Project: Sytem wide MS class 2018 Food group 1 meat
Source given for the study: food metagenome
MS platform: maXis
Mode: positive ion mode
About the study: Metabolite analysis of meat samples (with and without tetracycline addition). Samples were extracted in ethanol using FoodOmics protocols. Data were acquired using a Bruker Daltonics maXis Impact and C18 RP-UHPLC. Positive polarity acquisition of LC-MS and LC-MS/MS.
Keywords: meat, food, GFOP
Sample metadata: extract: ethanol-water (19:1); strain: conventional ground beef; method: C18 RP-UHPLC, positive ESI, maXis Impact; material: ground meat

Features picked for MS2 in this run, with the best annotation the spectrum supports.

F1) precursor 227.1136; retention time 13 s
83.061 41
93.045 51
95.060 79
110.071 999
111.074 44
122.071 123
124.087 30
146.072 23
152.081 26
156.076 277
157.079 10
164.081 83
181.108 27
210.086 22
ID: Putatively Carnosine (C9H14N4O3, [M+H]+): NCCC(O)=NC(Cc1cnc[nH]1)C(=O)O. Compound class: Organic acids and derivatives > Peptidomimetics.
Fragment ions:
83.061 = C4H7N2+ (piece *Cc1cnc[nH]1)
93.045 = C5H5N2+
95.060 = C5H7N2+
110.071 = C5H8N3+ histidine immonium
122.071 = C6H8N3+
152.081 = C7H10N3O+ (loss of C2H5NO2)
156.076 = C6H10N3O2+ (loss of C3H5NO)
164.081 = C8H10N3O+ (loss of CH5NO2)
181.108 = C8H13N4O+ (loss of CH2O2)
210.086 = C9H12N3O3+ (loss of NH3)

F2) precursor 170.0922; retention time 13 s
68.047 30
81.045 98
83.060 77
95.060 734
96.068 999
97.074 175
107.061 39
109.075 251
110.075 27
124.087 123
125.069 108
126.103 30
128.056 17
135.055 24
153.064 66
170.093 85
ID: C7H11N3O2, seen as [M+H]+. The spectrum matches 3-methylhistidine, Cn1cncc1CC(N)C(=O)O (MSI level 2). Alternative with the same formula: 1-Methyl-L-histidine (Cn1cnc(CC(N)C(=O)O)c1). Belongs to Carboxylic acids and derivatives.
Fragment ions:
81.045 = C4H5N2+ (loss of C3H7NO2)
83.060 = C4H7N2+ (loss of C3H5NO2)
95.060 = C5H7N2+ (loss of C2H5NO2)
109.075 = C6H9N2+ (loss of CH3NO2)
135.055 = C7H7N2O+ (loss of H2O + NH3)
170.093 = C7H12N3O2+ precursor

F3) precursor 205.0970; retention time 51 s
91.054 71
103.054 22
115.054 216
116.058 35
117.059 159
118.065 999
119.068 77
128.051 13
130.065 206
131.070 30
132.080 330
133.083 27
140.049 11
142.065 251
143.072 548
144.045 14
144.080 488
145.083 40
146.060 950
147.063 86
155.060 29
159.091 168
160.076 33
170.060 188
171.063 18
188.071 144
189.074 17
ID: C11H12N2O2, seen as [M+H]+. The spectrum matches Tryptophan, NC(Cc1c[nH]c2ccccc12)C(=O)O (MSI level 2). Class: Indoles and derivatives.
Fragment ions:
91.054 = C7H7+
115.054 = C9H7+ (loss of C2H6N2O2)
118.065 = C8H8N+ (piece *c1c[nH]c2ccccc12)
130.065 = C9H8N+ indolylmethyl (quinolinium)
132.080 = C9H10N+ (piece *Cc1c[nH]c2ccccc12)
142.065 = C10H8N+ (loss of CH5NO2)
143.072 = C10H9N+•
144.080 = C10H10N+ (loss of CH3NO2)
146.060 = C9H8NO+ (loss of C2H5NO)
159.091 = C10H11N2+ tryptophan immonium
170.060 = C11H8NO+ (loss of H2O + NH3)
188.071 = C11H10NO2+ (loss of NH3)

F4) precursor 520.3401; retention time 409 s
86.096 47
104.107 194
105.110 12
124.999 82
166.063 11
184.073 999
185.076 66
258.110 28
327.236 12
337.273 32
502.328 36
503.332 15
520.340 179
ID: Level 3: LPC 18:2 | C26H50NO7P | [M+H]+.
Fragment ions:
86.096 = C5H12N+
104.107 = C5H14NO+
124.999 = C2H6O4P+
184.073 = C5H15NO4P+
520.340 = C26H51NO7P+ precursor

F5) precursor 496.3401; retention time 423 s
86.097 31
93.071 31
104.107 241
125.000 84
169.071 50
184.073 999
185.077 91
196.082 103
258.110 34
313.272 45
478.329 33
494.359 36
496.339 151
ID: Level 3: LPC 16:0 | C24H50NO7P | [M+H]+. Branching and the place of the chain on the backbone are not determined.
Fragment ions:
104.107 = C5H14NO+
125.000 = C2H6O4P+
184.073 = C5H15NO4P+
313.272 = C19H37O3+
496.339 = C24H51NO7P+ precursor

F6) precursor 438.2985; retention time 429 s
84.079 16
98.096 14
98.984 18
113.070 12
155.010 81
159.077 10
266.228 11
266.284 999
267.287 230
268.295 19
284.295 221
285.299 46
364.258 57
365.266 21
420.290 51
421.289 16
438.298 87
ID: LPE O-16:1, C21H44NO6P, [M+H]+ (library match). Belongs to ether lysophosphatidylethanolamine.
Fragment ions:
98.096 = C6H12N+
98.984 = H4O4P+
155.010 = C3H8O5P+
266.284 = C18H36N+
284.295 = C18H38NO+
438.298 = C21H45NO6P+ precursor

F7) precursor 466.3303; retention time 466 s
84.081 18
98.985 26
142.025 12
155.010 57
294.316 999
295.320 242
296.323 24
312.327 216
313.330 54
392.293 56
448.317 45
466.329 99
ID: Ion C23H49NO6P+, likely [M+H]+ of C23H48NO6P; structure open. Class: Glycerophospholipids. Estimated probability 0.98.
Fragment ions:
155.010 = C3H8O5P+
294.316 = C20H40N+
312.327 = C20H42NO+
392.293 = C20H43NO4P+ (loss of C3H6O2)
448.317 = C23H47NO5P+ (loss of H2O)
466.329 = C23H49NO6P+ precursor
Ranked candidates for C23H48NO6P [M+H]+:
CCCCCCCCC=CCCCCCCCCNCCOP(=O)(O)OCC(O)CO (in silico) 0.09
not listed 0.91

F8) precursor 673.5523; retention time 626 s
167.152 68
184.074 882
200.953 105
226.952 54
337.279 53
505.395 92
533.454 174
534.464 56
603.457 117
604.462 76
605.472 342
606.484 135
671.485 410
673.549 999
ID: No confident match or formula.

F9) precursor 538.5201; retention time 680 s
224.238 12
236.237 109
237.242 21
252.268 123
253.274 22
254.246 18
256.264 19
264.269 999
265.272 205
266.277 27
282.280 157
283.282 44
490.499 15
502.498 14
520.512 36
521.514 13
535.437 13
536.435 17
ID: Fragments are those of a ceramide. Mass fits Cer 18:1;O2/16:0, C34H67NO3, as [M+H]+.
Fragment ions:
236.237 = C16H30N+
252.268 = C17H34N+
264.269 = C18H34N+

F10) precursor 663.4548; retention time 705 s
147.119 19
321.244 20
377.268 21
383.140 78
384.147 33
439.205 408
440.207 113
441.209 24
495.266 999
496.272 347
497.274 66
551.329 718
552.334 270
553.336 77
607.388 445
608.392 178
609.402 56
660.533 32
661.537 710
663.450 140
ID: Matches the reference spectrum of Tris(2,4-di-tert-butylphenyl)phosphate. Formula C42H63O4P, ion [M+H]+, structure CC(C)(C)c1ccc(OP(=O)(Oc2ccc(C(C)(C)C)cc2C(C)(C)C)Oc2ccc(C(C)(C)C)cc2C(C)(C)C)c(C(C)(C)C)c1. Compound class: Organic acids and derivatives > Organic phosphoric acids and derivatives.
Fragment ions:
383.140 = C22H24O4P+
439.205 = C26H32O4P+
495.266 = C30H40O4P+
551.329 = C34H48O4P+
607.388 = C38H56O4P+ (loss of C4H8)
663.450 = C42H64O4P+ precursor
